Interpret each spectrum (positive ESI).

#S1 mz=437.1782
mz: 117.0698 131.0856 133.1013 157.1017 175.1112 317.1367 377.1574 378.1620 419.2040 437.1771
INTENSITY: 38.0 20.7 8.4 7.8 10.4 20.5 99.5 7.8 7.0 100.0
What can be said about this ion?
Ion C20H30NaO9+, likely [M+Na]+ of C20H30O9; structure open. Retention time: 4.4 min.
Fragment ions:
117.0698 C9H9+
131.0856 C10H11+
133.1013 C10H13+
157.1017 C12H13+
175.1112 C12H15O+
317.1367 C16H22NaO5+
377.1574 C18H26NaO7+ (C2H4O2 lost)
437.1771 precursor

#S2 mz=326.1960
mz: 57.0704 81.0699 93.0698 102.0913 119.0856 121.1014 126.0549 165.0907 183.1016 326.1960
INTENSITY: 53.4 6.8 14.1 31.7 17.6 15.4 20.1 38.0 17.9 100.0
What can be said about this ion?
Composition C17H28NO5+; not identified further. Retention time: 4.4 min.
Fragment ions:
57.0704 C4H9+
81.0699 C6H9+
93.0698 C7H9+
102.0913 C5H12NO+
119.0856 C9H11+
121.1014 C9H13+
126.0549 C6H8NO2+
165.0907 C10H13O2+
183.1016 C10H15O3+
326.1960 precursor

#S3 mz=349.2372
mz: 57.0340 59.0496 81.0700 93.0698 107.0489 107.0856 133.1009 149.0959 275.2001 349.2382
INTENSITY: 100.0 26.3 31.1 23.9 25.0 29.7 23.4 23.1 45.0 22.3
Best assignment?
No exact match. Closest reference: FA 18:3;O2 ([M+H-H2O]+ 293.2111), shifted by +56.0262 (+C3H4O). That gives C21H33O4+. The link is tentative. Retention time: 4.8 min.
Fragment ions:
57.0340 C3H5O+
81.0700 C6H9+
93.0698 C7H9+
107.0489 C7H7O+
107.0856 C8H11+
133.1009 C10H13+
149.0959 C10H13O+
275.2001 C18H27O2+ (C3H6O2 lost)
349.2382 precursor

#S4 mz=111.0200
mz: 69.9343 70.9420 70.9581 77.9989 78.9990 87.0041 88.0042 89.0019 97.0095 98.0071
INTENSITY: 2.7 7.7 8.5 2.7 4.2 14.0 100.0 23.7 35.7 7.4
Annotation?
No annotation. Retention time: 4.9 min.

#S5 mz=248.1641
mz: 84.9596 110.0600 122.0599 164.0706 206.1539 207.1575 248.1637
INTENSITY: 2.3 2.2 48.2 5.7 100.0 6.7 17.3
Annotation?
Ion C15H22NO2+, likely [M+H]+ of C15H21NO2; structure open. Retention time: 4.9 min.
Fragment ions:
122.0599 C7H8NO+
164.0706 C9H10NO2+ (C6H12 lost)
206.1539 C13H20NO+ (C2H2O lost)
248.1637 precursor

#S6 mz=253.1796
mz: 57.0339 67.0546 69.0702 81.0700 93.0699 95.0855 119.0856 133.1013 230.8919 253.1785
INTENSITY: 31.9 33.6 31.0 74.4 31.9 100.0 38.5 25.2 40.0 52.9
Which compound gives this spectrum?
Composition C15H25O3+; not identified further. Retention time: 5.0 min.
Fragment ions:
57.0339 C3H5O+
67.0546 C5H7+
69.0702 C5H9+
81.0700 C6H9+
93.0699 C7H9+
95.0855 C7H11+
119.0856 C9H11+
133.1013 C10H13+
253.1785 precursor

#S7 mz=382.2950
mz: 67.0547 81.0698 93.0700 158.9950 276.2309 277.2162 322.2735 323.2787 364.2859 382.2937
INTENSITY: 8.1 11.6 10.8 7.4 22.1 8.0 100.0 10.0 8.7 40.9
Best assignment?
Composition C22H40NO4+; not identified further. Retention time: 5.1 min.
Fragment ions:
67.0547 C5H7+
81.0698 C6H9+
93.0700 C7H9+
277.2162 C18H29O2+
322.2735 C20H36NO2+ (C2H4O2 lost)
364.2859 C22H38NO3+ (H2O lost)
382.2937 precursor

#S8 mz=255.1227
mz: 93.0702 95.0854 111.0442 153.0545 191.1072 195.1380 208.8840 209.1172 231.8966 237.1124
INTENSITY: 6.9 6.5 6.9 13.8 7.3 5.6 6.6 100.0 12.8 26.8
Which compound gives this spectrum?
Ion C13H19O5+, likely [M+H]+ of C13H18O5; structure open. Retention time: 5.2 min.
Fragment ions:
93.0702 C7H9+
95.0854 C7H11+
111.0442 C6H7O2+
153.0545 C8H9O3+
191.1072 C12H15O2+ (CH2O2 + H2O lost)
209.1172 C12H17O3+ (CH2O2 lost)
237.1124 C13H17O4+ (H2O lost)
Possible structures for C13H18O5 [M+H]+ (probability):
CC(=O)C(CC(=O)O)C1=C(O)CC(C)(C)CC1=O (0.25)
CC1(C)CC(=O)C(=C(O)CCCC(=O)O)C(=O)C1 (0.22)
CC1(C)CC2(C)CC(=O)C1C(C(=O)O)C2C(=O)O (0.09)
other (0.44)

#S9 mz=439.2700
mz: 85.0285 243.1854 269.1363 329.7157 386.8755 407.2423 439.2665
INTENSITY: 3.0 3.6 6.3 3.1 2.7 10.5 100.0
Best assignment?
Unassigned. Retention time: 5.4 min.

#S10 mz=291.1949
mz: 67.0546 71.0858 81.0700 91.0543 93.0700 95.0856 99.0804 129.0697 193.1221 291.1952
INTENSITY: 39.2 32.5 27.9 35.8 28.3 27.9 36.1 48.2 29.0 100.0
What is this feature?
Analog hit: FA 18:3;O | [M+H-H2O]+ | delta +13.9793 | +O -H2. That gives C18H27O3+. Treat the relationship as a lead only. Retention time: 5.7 min.
Fragment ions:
67.0546 C5H7+
71.0858 C5H11+
81.0700 C6H9+
91.0543 C7H7+
93.0700 C7H9+
95.0856 C7H11+
99.0804 C6H11O+
193.1221 C12H17O2+ (C6H10O lost)
291.1952 precursor

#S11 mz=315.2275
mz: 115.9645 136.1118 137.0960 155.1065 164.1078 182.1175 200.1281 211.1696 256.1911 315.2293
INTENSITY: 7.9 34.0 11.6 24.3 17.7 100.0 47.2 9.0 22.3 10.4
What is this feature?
Composition C16H31N2O4+; not identified further. Retention time: 5.8 min.
Fragment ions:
136.1118 C9H14N+
137.0960 C9H13O+
155.1065 C9H15O2+
164.1078 C10H14NO+
182.1175 C10H16NO2+
200.1281 C10H18NO3+
211.1696 C13H23O2+
256.1911 C14H26NO3+ (C2H5NO lost)
315.2293 precursor

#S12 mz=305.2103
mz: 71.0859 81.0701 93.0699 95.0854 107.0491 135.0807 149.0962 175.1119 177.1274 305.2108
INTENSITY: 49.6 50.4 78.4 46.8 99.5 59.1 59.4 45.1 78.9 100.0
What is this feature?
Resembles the [M+H]+ spectrum of FA 18:4 (m/z 277.2162); the precursor differs by +CO. Ion C19H29O3+, neutral C19H28O3. The link is tentative. Retention time: 6.0 min.
Fragment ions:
71.0859 C5H11+
81.0701 C6H9+
93.0699 C7H9+
95.0854 C7H11+
107.0491 C7H7O+
135.0807 C9H11O+
149.0962 C10H13O+
175.1119 C12H15O+
177.1274 C12H17O+
305.2108 precursor

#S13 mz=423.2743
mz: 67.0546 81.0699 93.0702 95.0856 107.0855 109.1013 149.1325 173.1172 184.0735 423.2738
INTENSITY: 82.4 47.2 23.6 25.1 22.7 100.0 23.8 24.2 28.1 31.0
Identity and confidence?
Composition C24H39O6+; not identified further. Likely class: Fatty Acyls. Retention time: 6.8 min.
Fragment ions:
67.0546 C5H7+
81.0699 C6H9+
93.0702 C7H9+
95.0856 C7H11+
107.0855 C8H11+
109.1013 C8H13+
149.1325 C11H17+
173.1172 C9H17O3+
184.0735 C9H12O4+•
423.2738 precursor

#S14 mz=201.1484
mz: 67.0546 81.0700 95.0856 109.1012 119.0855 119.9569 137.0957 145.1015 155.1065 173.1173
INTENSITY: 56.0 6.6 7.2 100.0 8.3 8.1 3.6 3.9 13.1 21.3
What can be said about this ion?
Ion C11H21O3+, likely [M+H]+ of C11H20O3; structure open. Retention time: 6.9 min.
Fragment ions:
67.0546 C5H7+
81.0700 C6H9+
95.0856 C7H11+
109.1012 C8H13+ (C3H8O3 lost)
119.0855 C9H11+ (C2H10O3 lost)
155.1065 C9H15O2+ (C2H6O lost)
173.1173 C9H17O3+ (C2H4 lost)
Possible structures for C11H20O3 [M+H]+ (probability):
Ethyl 9-oxononanoate, CCOC(=O)CCCCCCCC=O (0.10)
other (0.90)

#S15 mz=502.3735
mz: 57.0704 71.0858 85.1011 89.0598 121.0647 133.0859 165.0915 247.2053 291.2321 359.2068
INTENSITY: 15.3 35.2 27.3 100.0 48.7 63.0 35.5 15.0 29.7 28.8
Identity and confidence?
Composition C27H52NO7+; not identified further. Likely class: Benzene and substituted derivatives. Retention time: 6.9 min.
Fragment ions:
57.0704 C4H9+
71.0858 C5H11+
85.1011 C6H13+
121.0647 C8H9O+
165.0915 C10H13O2+
247.2053 C17H27O+
359.2068 C18H31O7+

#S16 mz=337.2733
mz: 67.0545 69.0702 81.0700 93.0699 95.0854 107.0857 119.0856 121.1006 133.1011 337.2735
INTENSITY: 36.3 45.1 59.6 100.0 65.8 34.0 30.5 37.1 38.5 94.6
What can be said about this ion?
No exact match. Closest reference: FA 18:2 ([M+H]+ 281.2475), shifted by +56.0262 (+C3H4O). Formula C21H36O3, [M+H]+. The link is tentative. Retention time: 7.1 min.
Fragment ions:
67.0545 C5H7+
69.0702 C5H9+
81.0700 C6H9+
93.0699 C7H9+
95.0854 C7H11+
107.0857 C8H11+
119.0856 C9H11+
121.1006 C9H13+
133.1011 C10H13+
337.2735 precursor

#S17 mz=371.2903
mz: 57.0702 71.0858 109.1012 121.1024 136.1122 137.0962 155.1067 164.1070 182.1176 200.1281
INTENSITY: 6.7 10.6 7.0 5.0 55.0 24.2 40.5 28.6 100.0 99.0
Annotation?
Ion C20H39N2O4+, likely [M+NH4]+ of C20H35NO4; structure open. Likely class: Fatty Acyls. Retention time: 7.2 min.
Fragment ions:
57.0702 C4H9+
71.0858 C5H11+
109.1012 C8H13+
136.1122 C9H14N+
137.0962 C9H13O+
155.1067 C9H15O2+
164.1070 C10H14NO+
182.1176 C10H16NO2+
200.1281 C10H18NO3+

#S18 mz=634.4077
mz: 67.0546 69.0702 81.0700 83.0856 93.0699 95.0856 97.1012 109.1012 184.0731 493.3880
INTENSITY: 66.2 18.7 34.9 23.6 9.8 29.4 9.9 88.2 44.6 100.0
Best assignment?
Composition C32H61NO9P+; not identified further. Likely class: Glycerophospholipids. Retention time: 7.3 min.
Fragment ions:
67.0546 C5H7+
69.0702 C5H9+
81.0700 C6H9+
83.0856 C6H11+
93.0699 C7H9+
95.0856 C7H11+
97.1012 C7H13+
109.1012 C8H13+
184.0731 C5H15NO4P+
493.3880 C30H53O5+

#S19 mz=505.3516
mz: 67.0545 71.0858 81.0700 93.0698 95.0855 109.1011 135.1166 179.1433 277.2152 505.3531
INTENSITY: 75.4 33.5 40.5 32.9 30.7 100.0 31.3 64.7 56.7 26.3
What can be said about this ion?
Composition C30H49O6+; not identified further. Retention time: 7.5 min.
Fragment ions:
67.0545 C5H7+
71.0858 C5H11+
81.0700 C6H9+
93.0698 C7H9+
95.0855 C7H11+
109.1011 C8H13+
135.1166 C10H15+
179.1433 C12H19O+
277.2152 C18H29O2+
505.3531 precursor

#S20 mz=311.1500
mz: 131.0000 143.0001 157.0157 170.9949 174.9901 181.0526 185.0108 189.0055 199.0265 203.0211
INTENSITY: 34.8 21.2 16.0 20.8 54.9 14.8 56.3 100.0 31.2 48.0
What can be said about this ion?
Not annotated. Retention time: 7.7 min.

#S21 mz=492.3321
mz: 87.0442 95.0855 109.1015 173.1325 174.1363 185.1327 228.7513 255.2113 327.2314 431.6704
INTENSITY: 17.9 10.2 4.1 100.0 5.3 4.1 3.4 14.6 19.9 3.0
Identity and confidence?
Ion C28H46NO6+, likely [M+NH4]+ of C28H42O6; structure open. Likely class: Prenol lipids. Retention time: 7.7 min.
Fragment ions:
87.0442 C4H7O2+
95.0855 C7H11+
109.1015 C8H13+
173.1325 C13H17+
185.1327 C14H17+
255.2113 C19H27+
327.2314 C22H31O2+
Possible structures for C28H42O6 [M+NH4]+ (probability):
CC(=O)OCCOCCOCCOC(=O)C1(C)CCCC2(C)c3ccc(C(C)C)cc3CCC12 (in silico) (0.21)
other (0.79)

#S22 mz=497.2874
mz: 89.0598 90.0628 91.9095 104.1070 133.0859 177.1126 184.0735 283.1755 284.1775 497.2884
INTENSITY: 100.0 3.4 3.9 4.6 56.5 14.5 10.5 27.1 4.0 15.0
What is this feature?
Ion C28H42NaO6+, likely [M+Na]+ of C28H42O6; structure open. Likely class: Prenol lipids. Another ion of the same compound would help confirm this. Retention time: 7.7 min.
Fragment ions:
184.0735 C9H12O4+•
497.2884 precursor

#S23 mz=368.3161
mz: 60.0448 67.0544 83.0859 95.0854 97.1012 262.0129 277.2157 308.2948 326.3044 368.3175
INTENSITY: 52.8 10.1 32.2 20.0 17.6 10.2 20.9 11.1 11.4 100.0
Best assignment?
Composition C22H42NO3+; not identified further. Retention time: 7.8 min.
Fragment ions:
60.0448 C2H6NO+
67.0544 C5H7+
83.0859 C6H11+
95.0854 C7H11+
97.1012 C7H13+
308.2948 C20H38NO+ (C2H4O2 lost)
326.3044 C20H40NO2+ (C2H2O lost)
368.3175 precursor

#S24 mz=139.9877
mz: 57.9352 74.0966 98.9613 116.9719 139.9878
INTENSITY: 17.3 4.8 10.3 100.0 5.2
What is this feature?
Unassigned. Retention time: 8.1 min.

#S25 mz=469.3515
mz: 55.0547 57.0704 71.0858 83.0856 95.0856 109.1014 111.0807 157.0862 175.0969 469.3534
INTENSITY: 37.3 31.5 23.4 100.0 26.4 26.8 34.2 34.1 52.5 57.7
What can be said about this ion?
Ion formula probably C27H49O6+. Retention time: 8.2 min.
Fragment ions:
55.0547 C4H7+
57.0704 C4H9+
71.0858 C5H11+
83.0856 C6H11+
95.0856 C7H11+
109.1014 C8H13+
111.0807 C7H11O+
157.0862 C8H13O3+
175.0969 C8H15O4+
469.3534 precursor

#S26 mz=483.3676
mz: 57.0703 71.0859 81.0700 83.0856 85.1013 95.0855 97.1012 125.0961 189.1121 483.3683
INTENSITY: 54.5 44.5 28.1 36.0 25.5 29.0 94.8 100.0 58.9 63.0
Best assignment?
Ion formula probably C28H51O6+. Another ion of the same compound would help confirm this. Retention time: 8.3 min.
Fragment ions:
57.0703 C4H9+
71.0859 C5H11+
81.0700 C6H9+
83.0856 C6H11+
85.1013 C6H13+
95.0855 C7H11+
97.1012 C7H13+
125.0961 C8H13O+
189.1121 C9H17O4+
483.3683 precursor

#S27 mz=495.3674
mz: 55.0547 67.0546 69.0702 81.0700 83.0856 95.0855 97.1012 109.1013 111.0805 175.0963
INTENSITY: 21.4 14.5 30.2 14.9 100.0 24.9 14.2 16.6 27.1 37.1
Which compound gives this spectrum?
Formula C29H50O6 ([M+H]+), rings plus double bonds: 5. No structure assigned. Retention time: 8.3 min.
Fragment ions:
55.0547 C4H7+
67.0546 C5H7+
69.0702 C5H9+
81.0700 C6H9+
83.0856 C6H11+
95.0855 C7H11+
97.1012 C7H13+
109.1013 C8H13+
111.0805 C7H11O+
175.0963 C8H15O4+

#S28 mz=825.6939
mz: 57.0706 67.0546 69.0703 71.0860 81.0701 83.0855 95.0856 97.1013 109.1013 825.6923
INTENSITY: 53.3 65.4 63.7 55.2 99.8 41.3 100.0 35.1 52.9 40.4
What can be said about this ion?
Ion formula probably C51H94NaO6+. Retention time: 11.1 min.
Fragment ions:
57.0706 C4H9+
67.0546 C5H7+
69.0703 C5H9+
71.0860 C5H11+
81.0701 C6H9+
83.0855 C6H11+
95.0856 C7H11+
97.1013 C7H13+
109.1013 C8H13+
825.6923 precursor

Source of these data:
Organism or sample type: Mus musculus
Mass spectrometer: Q Exactive
Preparation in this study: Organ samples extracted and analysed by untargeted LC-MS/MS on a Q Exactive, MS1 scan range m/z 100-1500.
Sample metadata: sex: female; material: trachea
Title: ABX 3D Mouse Plates 22-28
